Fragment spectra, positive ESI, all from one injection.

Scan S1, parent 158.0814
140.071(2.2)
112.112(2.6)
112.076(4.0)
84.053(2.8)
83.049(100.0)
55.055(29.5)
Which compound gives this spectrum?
Ion formula C7H12NO3+; adduct and structure open. Retention 40 s.
Annotated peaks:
- m/z 112.076 C6H10NO+
- m/z 83.049 C5H7O+
- m/z 55.055 C4H7+

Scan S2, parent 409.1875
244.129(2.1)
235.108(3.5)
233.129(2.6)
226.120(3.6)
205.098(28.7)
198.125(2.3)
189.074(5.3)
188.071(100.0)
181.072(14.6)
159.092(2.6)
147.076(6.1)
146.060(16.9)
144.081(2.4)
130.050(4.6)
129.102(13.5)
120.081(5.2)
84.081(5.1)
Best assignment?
Ion formula C22H25N4O4+; adduct and structure open. Class: Indoles and derivatives. Retention 54 s.
Annotated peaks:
- m/z 205.098 C11H13N2O2+
- m/z 188.071 C11H10NO2+
- m/z 181.072 C7H9N4O2+
- m/z 147.076 C5H11N2O3+
- m/z 146.060 C9H8NO+
- m/z 130.050 C5H8NO3+
- m/z 129.102 C6H13N2O+
- m/z 120.081 C8H10N+
- m/z 84.081 C5H10N+
Chance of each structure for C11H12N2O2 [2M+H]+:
- Tryptophan, NC(Cc1c[nH]c2ccccc12)C(=O)O: 30%
- not listed: 70%

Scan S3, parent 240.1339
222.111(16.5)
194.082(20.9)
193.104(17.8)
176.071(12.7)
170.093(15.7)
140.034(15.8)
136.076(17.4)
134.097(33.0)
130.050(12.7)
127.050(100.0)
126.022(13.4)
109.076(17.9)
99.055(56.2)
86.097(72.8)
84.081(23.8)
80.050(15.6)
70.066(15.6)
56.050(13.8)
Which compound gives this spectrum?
The ion is best explained as C11H18N3O3+. Retention 43 s.
Annotated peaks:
- m/z 194.082 C10H12NO3+
- m/z 176.071 C10H10NO2+
- m/z 170.093 C7H12N3O2+
- m/z 140.034 C6H6NO3+
- m/z 136.076 C8H10NO+
- m/z 134.097 C9H12N+
- m/z 130.050 C5H8NO3+
- m/z 127.050 C5H7N2O2+
- m/z 109.076 C6H9N2+
- m/z 99.055 C4H7N2O+
- m/z 86.097 C5H12N+
- m/z 84.081 C5H10N+
- m/z 80.050 C5H6N+
- m/z 70.066 C4H8N+
- m/z 56.050 C3H6N+

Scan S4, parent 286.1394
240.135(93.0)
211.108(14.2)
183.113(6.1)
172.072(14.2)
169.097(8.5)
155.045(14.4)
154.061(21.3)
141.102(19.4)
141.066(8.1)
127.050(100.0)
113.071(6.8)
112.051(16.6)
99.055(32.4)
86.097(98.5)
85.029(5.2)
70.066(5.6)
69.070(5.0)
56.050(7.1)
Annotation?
Tentative composition C12H20N3O5+. Retention 38 s.
Annotated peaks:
- m/z 240.135 C11H18N3O3+
- m/z 211.108 C10H15N2O3+
- m/z 183.113 C9H15N2O2+
- m/z 172.072 C6H10N3O3+
- m/z 169.097 C8H13N2O2+
- m/z 155.045 C6H7N2O3+
- m/z 154.061 C6H8N3O2+
- m/z 141.102 C7H13N2O+
- m/z 141.066 C6H9N2O2+
- m/z 127.050 C5H7N2O2+
- m/z 113.071 C5H9N2O+
- m/z 112.051 C4H6N3O+
- m/z 99.055 C4H7N2O+
- m/z 86.097 C5H12N+
- m/z 85.029 C4H5O2+
- m/z 70.066 C4H8N+
- m/z 69.070 C5H9+
- m/z 56.050 C3H6N+

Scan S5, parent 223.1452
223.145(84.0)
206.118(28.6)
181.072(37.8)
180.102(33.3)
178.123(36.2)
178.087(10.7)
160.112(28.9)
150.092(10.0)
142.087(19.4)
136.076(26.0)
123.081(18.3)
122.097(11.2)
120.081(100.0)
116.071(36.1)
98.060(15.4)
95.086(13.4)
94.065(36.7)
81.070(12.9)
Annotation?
Ion formula C12H19N2O2+; adduct and structure open. Retention 53 s.
Annotated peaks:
- m/z 223.145 precursor
- m/z 206.118 C12H16NO2+
- m/z 180.102 C10H14NO2+
- m/z 178.123 C11H16NO+
- m/z 178.087 C10H12NO2+
- m/z 160.112 C11H14N+
- m/z 150.092 C9H12NO+
- m/z 142.087 C7H12NO2+
- m/z 136.076 C8H10NO+
- m/z 123.081 C8H11O+
- m/z 122.097 C8H12N+
- m/z 120.081 C8H10N+
- m/z 116.071 C5H10NO2+
- m/z 98.060 C5H8NO+
- m/z 95.086 C7H11+
- m/z 94.065 C6H8N+
- m/z 81.070 C6H9+

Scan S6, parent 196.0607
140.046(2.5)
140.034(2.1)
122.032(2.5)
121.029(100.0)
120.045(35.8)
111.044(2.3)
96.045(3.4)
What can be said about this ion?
C9H10NO4+; most likely C9H9NO4 as [M+H]+. No structure assigned. Class: Benzene and substituted derivatives. Retention 37 s.
Annotated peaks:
- m/z 121.029 C7H5O2+
- m/z 120.045 C7H6NO+
Chance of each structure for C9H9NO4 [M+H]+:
- Salicyluric acid, O=C(O)CNC(=O)c1ccccc1O: 9%
- 4-Hydroxyhippuric acid, O=C(O)CNC(=O)c1ccc(O)cc1: 5%
- m-Hydroxyhippuric acid, O=C(O)CNC(=O)c1cccc(O)c1: 4%
- not listed: 82%

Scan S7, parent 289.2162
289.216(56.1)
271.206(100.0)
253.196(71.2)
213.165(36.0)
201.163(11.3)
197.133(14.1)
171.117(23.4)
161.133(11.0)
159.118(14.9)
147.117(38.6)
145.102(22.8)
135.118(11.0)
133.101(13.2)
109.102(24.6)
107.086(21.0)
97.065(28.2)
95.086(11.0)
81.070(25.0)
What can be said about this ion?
C19H29O2+; most likely C19H28O2 as [M+H]+. No structure assigned. Class: Steroids and steroid derivatives. Retention 31 s.
Annotated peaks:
- m/z 289.216 precursor
- m/z 271.206 C19H27O+
- m/z 253.196 C19H25+
- m/z 213.165 C16H21+
- m/z 171.117 C13H15+
- m/z 161.133 C12H17+
- m/z 159.118 C12H15+
- m/z 147.117 C11H15+
- m/z 145.102 C11H13+
- m/z 135.118 C10H15+
- m/z 133.101 C10H13+
- m/z 109.102 C8H13+
- m/z 107.086 C8H11+
- m/z 97.065 C6H9O+
- m/z 95.086 C7H11+
- m/z 81.070 C6H9+
Chance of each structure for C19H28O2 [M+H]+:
- Dehydroepiandrosterone, CC12CCC3C(CC=C4CC(O)CCC43C)C1CCC2=O: 12%
- CC12CCC3C(CCC4=CCC(O)CC43C)C1CCC2=O: 7%
- not listed: 81%

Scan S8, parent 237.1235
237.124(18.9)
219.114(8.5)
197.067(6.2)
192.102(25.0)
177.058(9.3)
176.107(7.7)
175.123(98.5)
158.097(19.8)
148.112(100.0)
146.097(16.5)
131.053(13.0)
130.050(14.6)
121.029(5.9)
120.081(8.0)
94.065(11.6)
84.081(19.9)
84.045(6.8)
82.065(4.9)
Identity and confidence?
Ion formula C12H17N2O3+; adduct and structure open. Retention 39 s.
Annotated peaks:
- m/z 237.124 precursor
- m/z 219.114 C12H15N2O2+
- m/z 192.102 C11H14NO2+
- m/z 176.107 C11H14NO+
- m/z 175.123 C11H15N2+
- m/z 158.097 C11H12N+
- m/z 148.112 C10H14N+
- m/z 146.097 C10H12N+
- m/z 130.050 C5H8NO3+
- m/z 121.029 C7H5O2+
- m/z 120.081 C8H10N+
- m/z 94.065 C6H8N+
- m/z 84.081 C5H10N+
- m/z 84.045 C4H6NO+
- m/z 82.065 C5H8N+
Chance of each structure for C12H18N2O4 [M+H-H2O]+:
- pyrraline, NC(CCCCn1c(C=O)ccc1CO)C(=O)O: 25%
- not listed: 75%

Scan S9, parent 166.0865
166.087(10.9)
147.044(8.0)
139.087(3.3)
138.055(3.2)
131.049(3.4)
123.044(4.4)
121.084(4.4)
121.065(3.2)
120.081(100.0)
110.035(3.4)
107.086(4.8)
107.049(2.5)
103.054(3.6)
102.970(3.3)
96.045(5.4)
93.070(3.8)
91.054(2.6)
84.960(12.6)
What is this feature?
Tentative: Phenylalanine (C9H11NO2, [M+H]+), NC(Cc1ccccc1)C(=O)O, or a close isomer. Belongs to Organic acids and derivatives / Carboxylic acids and derivatives. Retention 43 s.
Annotated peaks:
- m/z 166.087 precursor
- m/z 131.049 C9H7O+
- m/z 120.081 C8H10N+
- m/z 107.049 C7H7O+
- m/z 103.054 C8H7+
- m/z 93.070 C7H9+
- m/z 91.054 C7H7+

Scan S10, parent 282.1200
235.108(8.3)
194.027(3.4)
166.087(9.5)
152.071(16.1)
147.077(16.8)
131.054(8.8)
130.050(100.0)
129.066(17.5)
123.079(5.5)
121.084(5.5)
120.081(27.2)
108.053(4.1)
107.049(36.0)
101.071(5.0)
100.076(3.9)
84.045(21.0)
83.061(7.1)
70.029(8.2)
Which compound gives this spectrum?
C11H16N5O4+; most likely C11H15N5O4 as [M+H]+. No structure assigned. Retention 39 s.
Annotated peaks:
- m/z 166.087 C9H12NO2+
- m/z 152.071 C8H10NO2+
- m/z 147.077 C5H11N2O3+
- m/z 130.050 C5H8NO3+
- m/z 129.066 C5H9N2O2+
- m/z 120.081 C8H10N+
- m/z 107.049 C7H7O+
- m/z 101.071 C4H9N2O+
- m/z 84.045 C4H6NO+
- m/z 83.061 C4H7N2+
- m/z 70.029 C3H4NO+

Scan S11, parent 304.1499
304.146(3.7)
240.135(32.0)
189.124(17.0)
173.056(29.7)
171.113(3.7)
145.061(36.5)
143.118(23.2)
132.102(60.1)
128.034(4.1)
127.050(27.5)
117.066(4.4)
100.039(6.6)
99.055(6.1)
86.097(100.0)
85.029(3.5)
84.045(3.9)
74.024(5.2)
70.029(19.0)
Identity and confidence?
C12H22N3O6+; most likely C12H21N3O6 as [M+H]+. No structure assigned. Class: Polypeptides. Retention 56 s.
Annotated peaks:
- m/z 240.135 C11H18N3O3+
- m/z 189.124 C8H17N2O3+
- m/z 173.056 C6H9N2O4+
- m/z 145.061 C5H9N2O3+
- m/z 143.118 C7H15N2O+
- m/z 132.102 C6H14NO2+
- m/z 128.034 C5H6NO3+
- m/z 127.050 C5H7N2O2+
- m/z 117.066 C4H9N2O2+
- m/z 100.039 C4H6NO2+
- m/z 99.055 C4H7N2O+
- m/z 86.097 C5H12N+
- m/z 74.024 C2H4NO2+
- m/z 70.029 C3H4NO+
Chance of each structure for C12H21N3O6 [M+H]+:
- Asp-Gly-Leu, CC(C)CC(NC(=O)CNC(=O)C(N)CC(=O)O)C(=O)O: 17%
- Asp-Gly-Ile, CCC(C)C(NC(=O)CNC(=O)C(N)CC(=O)O)C(=O)O: 9%
- not listed: 74%

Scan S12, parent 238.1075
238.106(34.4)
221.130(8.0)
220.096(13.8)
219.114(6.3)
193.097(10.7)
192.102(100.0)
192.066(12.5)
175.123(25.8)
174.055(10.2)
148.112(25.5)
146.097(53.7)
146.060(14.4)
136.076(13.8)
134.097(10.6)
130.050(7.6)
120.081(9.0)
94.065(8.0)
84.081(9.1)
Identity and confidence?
C12H16NO4+; most likely C12H15NO4 as [M+H]+. No structure assigned. Class: Carboxylic acids and derivatives. Retention 33 s.
Annotated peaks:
- m/z 238.106 precursor
- m/z 220.096 C12H14NO3+
- m/z 192.102 C11H14NO2+
- m/z 192.066 C10H10NO3+
- m/z 174.055 C10H8NO2+
- m/z 148.112 C10H14N+
- m/z 146.097 C10H12N+
- m/z 146.060 C9H8NO+
- m/z 136.076 C8H10NO+
- m/z 134.097 C9H12N+
- m/z 130.050 C5H8NO3+
- m/z 120.081 C8H10N+
- m/z 94.065 C6H8N+
- m/z 84.081 C5H10N+

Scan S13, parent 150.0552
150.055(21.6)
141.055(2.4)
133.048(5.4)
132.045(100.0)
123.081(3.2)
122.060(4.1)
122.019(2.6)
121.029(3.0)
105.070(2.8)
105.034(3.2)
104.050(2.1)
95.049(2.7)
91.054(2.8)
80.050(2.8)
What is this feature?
C8H8NO2+; most likely C8H7NO2 as [M+H]+. No structure assigned. Retention 49 s.
Annotated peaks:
- m/z 150.055 precursor
- m/z 132.045 C8H6NO+
- m/z 122.060 C7H8NO+

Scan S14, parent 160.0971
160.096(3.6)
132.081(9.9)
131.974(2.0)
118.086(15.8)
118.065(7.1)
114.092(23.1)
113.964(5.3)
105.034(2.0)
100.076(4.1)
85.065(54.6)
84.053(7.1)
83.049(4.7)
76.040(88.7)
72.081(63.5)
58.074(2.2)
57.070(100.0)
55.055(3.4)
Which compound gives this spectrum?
C7H14NO3+; most likely C7H13NO3 as [M+H]+. No structure assigned. Class: Carboxylic acids and derivatives. Retention 62 s.
Annotated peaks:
- m/z 160.096 precursor
- m/z 118.086 C5H12NO2+
- m/z 114.092 C6H12NO+
- m/z 100.076 C5H10NO+
- m/z 85.065 C5H9O+
- m/z 83.049 C5H7O+
- m/z 76.040 C2H6NO2+
- m/z 72.081 C4H10N+
- m/z 57.070 C4H9+
Chance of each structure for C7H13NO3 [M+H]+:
- Gly-C5:0, CCCCC(=O)NCC(=O)O: 18%
- Isovalerylglycine, CC(C)CC(=O)NCC(=O)O: 8%
- not listed: 74%

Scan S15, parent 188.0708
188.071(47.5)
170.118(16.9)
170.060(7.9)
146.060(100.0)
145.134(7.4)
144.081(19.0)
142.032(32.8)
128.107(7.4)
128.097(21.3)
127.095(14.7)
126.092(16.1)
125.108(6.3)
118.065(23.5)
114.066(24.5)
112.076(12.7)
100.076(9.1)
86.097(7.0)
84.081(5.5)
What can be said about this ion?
Ion formula C11H10NO2+; adduct and structure open. May be an in-source fragment. Retention 46 s.
Annotated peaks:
- m/z 188.071 precursor
- m/z 170.060 C11H8NO+
- m/z 146.060 C9H8NO+
- m/z 144.081 C10H10N+
- m/z 118.065 C8H8N+

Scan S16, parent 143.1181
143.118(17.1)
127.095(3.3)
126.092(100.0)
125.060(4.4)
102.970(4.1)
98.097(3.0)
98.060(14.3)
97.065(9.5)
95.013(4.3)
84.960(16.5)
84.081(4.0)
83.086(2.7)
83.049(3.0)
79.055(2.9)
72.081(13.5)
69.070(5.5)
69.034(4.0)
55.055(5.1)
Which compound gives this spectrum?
Ion formula C7H15N2O+; adduct and structure open. Retention 41 s.
Annotated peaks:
- m/z 143.118 precursor
- m/z 126.092 C7H12NO+
- m/z 98.060 C5H8NO+
- m/z 97.065 C6H9O+
- m/z 84.081 C5H10N+
- m/z 72.081 C4H10N+
- m/z 69.070 C5H9+
- m/z 55.055 C4H7+

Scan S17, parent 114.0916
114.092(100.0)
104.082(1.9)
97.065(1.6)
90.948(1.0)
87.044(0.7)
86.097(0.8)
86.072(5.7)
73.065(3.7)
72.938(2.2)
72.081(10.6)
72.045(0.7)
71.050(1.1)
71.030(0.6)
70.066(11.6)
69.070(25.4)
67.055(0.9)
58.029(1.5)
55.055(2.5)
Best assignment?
Ion formula C6H12NO+; adduct and structure open. Retention 50 s.
Annotated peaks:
- m/z 114.092 precursor
- m/z 97.065 C6H9O+
- m/z 73.065 C4H9O+
- m/z 72.081 C4H10N+
- m/z 71.050 C4H7O+
- m/z 70.066 C4H8N+
- m/z 69.070 C5H9+
- m/z 58.029 C2H4NO+
- m/z 55.055 C4H7+

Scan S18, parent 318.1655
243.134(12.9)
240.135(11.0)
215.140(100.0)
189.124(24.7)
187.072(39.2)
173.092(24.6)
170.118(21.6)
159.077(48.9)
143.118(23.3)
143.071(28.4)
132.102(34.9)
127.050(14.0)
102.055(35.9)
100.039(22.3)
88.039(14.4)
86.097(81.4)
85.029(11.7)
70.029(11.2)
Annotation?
C13H24N3O6+; most likely C13H23N3O6 as [M+H]+. No structure assigned. Retention 62 s.
Annotated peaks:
- m/z 243.134 C11H19N2O4+
- m/z 240.135 C11H18N3O3+
- m/z 215.140 C10H19N2O3+
- m/z 189.124 C8H17N2O3+
- m/z 187.072 C7H11N2O4+
- m/z 173.092 C7H13N2O3+
- m/z 170.118 C9H16NO2+
- m/z 159.077 C6H11N2O3+
- m/z 143.118 C7H15N2O+
- m/z 143.071 C7H11O3+
- m/z 132.102 C6H14NO2+
- m/z 127.050 C5H7N2O2+
- m/z 102.055 C4H8NO2+
- m/z 100.039 C4H6NO2+
- m/z 88.039 C3H6NO2+
- m/z 86.097 C5H12N+
- m/z 85.029 C4H5O2+
- m/z 70.029 C3H4NO+

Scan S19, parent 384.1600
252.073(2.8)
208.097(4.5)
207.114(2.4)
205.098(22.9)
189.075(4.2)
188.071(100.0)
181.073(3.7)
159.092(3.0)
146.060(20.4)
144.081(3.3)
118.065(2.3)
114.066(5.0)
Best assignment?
Unassigned. Retention 62 s.

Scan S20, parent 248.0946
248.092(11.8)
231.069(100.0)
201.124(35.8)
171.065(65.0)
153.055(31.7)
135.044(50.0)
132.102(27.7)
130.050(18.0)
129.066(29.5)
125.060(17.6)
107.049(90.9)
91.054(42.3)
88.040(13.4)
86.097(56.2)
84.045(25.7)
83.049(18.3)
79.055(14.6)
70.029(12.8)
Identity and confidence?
Ion formula C10H18NO4S+; adduct and structure open. Retention 63 s.
Annotated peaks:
- m/z 231.069 C10H15O4S+
- m/z 171.065 C8H11O4+
- m/z 153.055 C8H9O3+
- m/z 135.044 C8H7O2+
- m/z 125.060 C7H9O2+
- m/z 107.049 C7H7O+
- m/z 91.054 C7H7+
- m/z 83.049 C5H7O+
- m/z 79.055 C6H7+

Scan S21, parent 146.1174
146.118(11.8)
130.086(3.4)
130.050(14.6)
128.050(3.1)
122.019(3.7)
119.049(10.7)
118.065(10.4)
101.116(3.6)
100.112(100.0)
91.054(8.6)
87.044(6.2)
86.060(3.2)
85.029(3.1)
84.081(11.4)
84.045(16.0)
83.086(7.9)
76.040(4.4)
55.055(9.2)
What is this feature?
Ion formula C7H16NO2+; adduct and structure open. Class: Carboxylic acids and derivatives. Retention 43 s.
Annotated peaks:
- m/z 146.118 precursor
- m/z 100.112 C6H14N+
- m/z 87.044 C4H7O2+
- m/z 84.081 C5H10N+
- m/z 84.045 C4H6NO+
- m/z 83.086 C6H11+
- m/z 76.040 C2H6NO2+
- m/z 55.055 C4H7+

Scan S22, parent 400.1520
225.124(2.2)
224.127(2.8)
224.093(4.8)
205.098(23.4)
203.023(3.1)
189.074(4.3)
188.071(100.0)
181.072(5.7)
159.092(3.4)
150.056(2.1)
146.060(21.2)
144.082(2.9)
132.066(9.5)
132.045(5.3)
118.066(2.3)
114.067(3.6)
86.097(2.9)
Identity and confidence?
Not annotated. Retention 57 s.

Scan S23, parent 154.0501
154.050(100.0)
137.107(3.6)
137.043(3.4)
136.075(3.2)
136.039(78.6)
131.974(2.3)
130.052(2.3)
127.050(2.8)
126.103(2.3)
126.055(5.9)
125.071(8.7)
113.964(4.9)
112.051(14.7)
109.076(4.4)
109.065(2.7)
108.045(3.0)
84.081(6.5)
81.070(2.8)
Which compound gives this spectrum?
C7H8NO3+; most likely C7H7NO3 as [M+H]+. No structure assigned. Retention 38 s.
Annotated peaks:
- m/z 154.050 precursor
- m/z 136.039 C7H6NO2+
- m/z 126.055 C6H8NO2+

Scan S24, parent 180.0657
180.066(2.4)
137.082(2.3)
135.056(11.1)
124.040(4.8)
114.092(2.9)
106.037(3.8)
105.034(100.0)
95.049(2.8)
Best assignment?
Ion formula C9H10NO3+; adduct and structure open. Class: Benzene and substituted derivatives. Retention 33 s.
Annotated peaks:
- m/z 180.066 precursor
- m/z 124.040 C6H6NO2+
- m/z 105.034 C7H5O+

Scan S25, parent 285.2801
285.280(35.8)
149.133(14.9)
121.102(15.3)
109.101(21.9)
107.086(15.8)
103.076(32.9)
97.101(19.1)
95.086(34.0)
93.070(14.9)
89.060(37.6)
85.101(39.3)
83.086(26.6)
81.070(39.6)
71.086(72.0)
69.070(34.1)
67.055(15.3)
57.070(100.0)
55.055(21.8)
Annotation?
Ion formula C18H37O2+; adduct and structure open. Class: Fatty Acyls. Retention 6 s.
Annotated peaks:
- m/z 285.280 precursor
- m/z 149.133 C11H17+
- m/z 121.102 C9H13+
- m/z 109.101 C8H13+
- m/z 107.086 C8H11+
- m/z 103.076 C5H11O2+
- m/z 97.101 C7H13+
- m/z 95.086 C7H11+
- m/z 93.070 C7H9+
- m/z 85.101 C6H13+
- m/z 83.086 C6H11+
- m/z 81.070 C6H9+
- m/z 71.086 C5H11+
- m/z 69.070 C5H9+
- m/z 67.055 C5H7+
- m/z 57.070 C4H9+
- m/z 55.055 C4H7+

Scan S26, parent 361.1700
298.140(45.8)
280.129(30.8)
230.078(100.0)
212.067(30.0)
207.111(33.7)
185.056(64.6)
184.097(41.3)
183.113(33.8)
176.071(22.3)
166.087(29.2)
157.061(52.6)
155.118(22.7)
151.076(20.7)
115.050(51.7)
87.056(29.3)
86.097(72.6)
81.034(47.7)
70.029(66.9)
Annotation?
C14H25N4O7+; most likely C14H24N4O7 as [M+H]+. No structure assigned. Retention 41 s.
Annotated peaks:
- m/z 298.140 C13H20N3O5+
- m/z 280.129 C13H18N3O4+
- m/z 230.078 C8H12N3O5+
- m/z 212.067 C8H10N3O4+
- m/z 185.056 C7H9N2O4+
- m/z 184.097 C9H14NO3+
- m/z 183.113 C9H15N2O2+
- m/z 176.071 C10H10NO2+
- m/z 166.087 C9H12NO2+
- m/z 157.061 C6H9N2O3+
- m/z 155.118 C8H15N2O+
- m/z 151.076 C9H11O2+
- m/z 115.050 C4H7N2O2+
- m/z 87.056 C3H7N2O+
- m/z 86.097 C5H12N+
- m/z 81.034 C5H5O+
- m/z 70.029 C3H4NO+

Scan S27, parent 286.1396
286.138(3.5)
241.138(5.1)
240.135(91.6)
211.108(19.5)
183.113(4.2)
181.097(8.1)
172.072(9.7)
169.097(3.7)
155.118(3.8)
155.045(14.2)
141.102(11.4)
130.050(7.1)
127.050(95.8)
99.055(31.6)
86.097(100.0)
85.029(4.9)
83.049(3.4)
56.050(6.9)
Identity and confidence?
C12H20N3O5+; most likely C12H19N3O5 as [M+H]+. No structure assigned. Class: Carboxylic acids and derivatives. Retention 59 s.
Annotated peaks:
- m/z 286.138 precursor
- m/z 240.135 C11H18N3O3+
- m/z 211.108 C10H15N2O3+
- m/z 183.113 C9H15N2O2+
- m/z 181.097 C9H13N2O2+
- m/z 172.072 C6H10N3O3+
- m/z 155.045 C6H7N2O3+
- m/z 141.102 C7H13N2O+
- m/z 130.050 C5H8NO3+
- m/z 127.050 C5H7N2O2+
- m/z 99.055 C4H7N2O+
- m/z 86.097 C5H12N+
- m/z 85.029 C4H5O2+
- m/z 56.050 C3H6N+

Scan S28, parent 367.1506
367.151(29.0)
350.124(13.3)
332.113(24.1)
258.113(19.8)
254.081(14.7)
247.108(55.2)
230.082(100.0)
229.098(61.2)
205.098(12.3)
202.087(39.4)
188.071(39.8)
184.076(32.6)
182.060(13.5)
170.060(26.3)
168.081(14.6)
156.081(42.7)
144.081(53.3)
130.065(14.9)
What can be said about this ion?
Formula C17H22N2O7 ([M+H]+), rings plus double bonds: 8. No structure assigned. Retention 34 s.
Annotated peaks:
- m/z 367.151 precursor
- m/z 350.124 C17H20NO7+
- m/z 332.113 C17H18NO6+
- m/z 258.113 C15H16NO3+
- m/z 254.081 C15H12NO3+
- m/z 247.108 C13H15N2O3+
- m/z 230.082 C13H12NO3+
- m/z 229.098 C13H13N2O2+
- m/z 205.098 C11H13N2O2+
- m/z 202.087 C12H12NO2+
- m/z 188.071 C11H10NO2+
- m/z 184.076 C12H10NO+
- m/z 182.060 C12H8NO+
- m/z 170.060 C11H8NO+
- m/z 168.081 C12H10N+
- m/z 156.081 C11H10N+
- m/z 144.081 C10H10N+
- m/z 130.065 C9H8N+

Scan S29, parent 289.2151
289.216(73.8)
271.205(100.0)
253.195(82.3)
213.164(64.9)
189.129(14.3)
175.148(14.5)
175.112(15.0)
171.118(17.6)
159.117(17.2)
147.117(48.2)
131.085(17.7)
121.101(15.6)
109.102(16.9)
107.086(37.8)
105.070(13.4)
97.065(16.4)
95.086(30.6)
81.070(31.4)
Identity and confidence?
C19H29O2+; most likely C19H28O2 as [M+H]+. No structure assigned. Class: Steroids and steroid derivatives. Retention 9 s.
Annotated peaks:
- m/z 289.216 precursor
- m/z 271.205 C19H27O+
- m/z 253.195 C19H25+
- m/z 213.164 C16H21+
- m/z 175.148 C13H19+
- m/z 175.112 C12H15O+
- m/z 171.118 C13H15+
- m/z 159.117 C12H15+
- m/z 147.117 C11H15+
- m/z 131.085 C10H11+
- m/z 121.101 C9H13+
- m/z 109.102 C8H13+
- m/z 107.086 C8H11+
- m/z 105.070 C8H9+
- m/z 97.065 C6H9O+
- m/z 95.086 C7H11+
- m/z 81.070 C6H9+
Chance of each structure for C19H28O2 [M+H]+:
- Dehydroepiandrosterone, CC12CCC3C(CC=C4CC(O)CCC43C)C1CCC2=O: 12%
- CC12CCC3C(CCC4=CCC(O)CC43C)C1CCC2=O: 7%
- not listed: 81%

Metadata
Sample origin: Homo sapiens
Mass spectrometer: Q Exactive
Clinical group: healthy
Extract: methanol
Method: C18 positive ESI, Q Exactive
Material: urine
Dataset: Amerindians UrbanizationGradient
MassIVE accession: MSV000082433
